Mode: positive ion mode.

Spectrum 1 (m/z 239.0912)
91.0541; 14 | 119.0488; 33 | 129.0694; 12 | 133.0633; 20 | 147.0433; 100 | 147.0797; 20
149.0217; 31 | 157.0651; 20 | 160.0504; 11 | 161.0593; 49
C12H15O5+; most likely C12H14O5 as [M+H]+. No structure assigned. Estimated probability 0.96. Eluted at 2.1 min.
Assigned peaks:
- m/z 91.0541 C7H7+
- m/z 119.0488 C8H7O+
- m/z 129.0694 C10H9+
- m/z 133.0633 C9H9O+
- m/z 147.0433 C9H7O2+ (loss of C3H8O3)
- m/z 147.0797 C10H11O+ (loss of C2H4O4)
- m/z 157.0651 C11H9O+ (loss of CH6O4)
- m/z 160.0504 C10H8O2+•
- m/z 161.0593 C10H9O2+ (loss of C2H6O3)

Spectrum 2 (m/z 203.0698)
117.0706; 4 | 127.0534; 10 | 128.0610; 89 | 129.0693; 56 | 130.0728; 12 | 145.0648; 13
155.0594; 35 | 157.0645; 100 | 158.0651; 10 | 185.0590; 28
C12H11O3+; most likely C12H10O3 as [M+H]+. No structure assigned. Likely class: Benzene and substituted derivatives. Estimated probability 0.91. Eluted at 2.2 min.
Assigned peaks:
- m/z 117.0706 C9H9+ (loss of C3H2O3)
- m/z 127.0534 C10H7+ (loss of C2H4O3)
- m/z 128.0610 C10H8+•
- m/z 129.0693 C10H9+ (loss of C2H2O3)
- m/z 145.0648 C10H9O+ (loss of C2H2O2)
- m/z 157.0645 C11H9O+ (loss of CH2O2)
- m/z 185.0590 C12H9O2+ (loss of H2O)
Chance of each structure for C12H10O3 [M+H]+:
- 0.48 2-Naphthoxyacetic acid, O=C(O)COc1ccc2ccccc2c1
- 0.04 3-(2-hydroxyethyl)naphthalene-1,2-dione, O=C1C(=O)c2ccccc2C=C1CCO
- 0.03 5-[2-(hydroxymethyl)phenyl]furan-2-carbaldehyde, O=Cc1ccc(-c2ccccc2CO)o1
- 0.45 none of these

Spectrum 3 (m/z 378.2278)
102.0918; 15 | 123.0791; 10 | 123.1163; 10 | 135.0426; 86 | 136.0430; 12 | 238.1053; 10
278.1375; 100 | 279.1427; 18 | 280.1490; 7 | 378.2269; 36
C21H32NO5+; most likely C21H31NO5 as [M+H]+. No structure assigned. Estimated probability 0.94. Eluted at 2.7 min.
Assigned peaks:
- m/z 102.0918 C5H12NO+
- m/z 123.0791 C8H11O+
- m/z 123.1163 C9H15+
- m/z 135.0426 C8H7O2+
- m/z 238.1053 C12H16NO4+
- m/z 278.1375 C15H20NO4+
- m/z 378.2269 C21H32NO5+ (precursor)

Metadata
Sample origin: Talaromyces minioluteus
MS platform: impact HD
Preparation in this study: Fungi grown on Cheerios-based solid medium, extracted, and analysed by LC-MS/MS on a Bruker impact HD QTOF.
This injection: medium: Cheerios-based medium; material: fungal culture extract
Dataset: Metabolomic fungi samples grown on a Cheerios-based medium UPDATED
Tags: Metabolomic, fungi, Microbes, Cheerios
MassIVE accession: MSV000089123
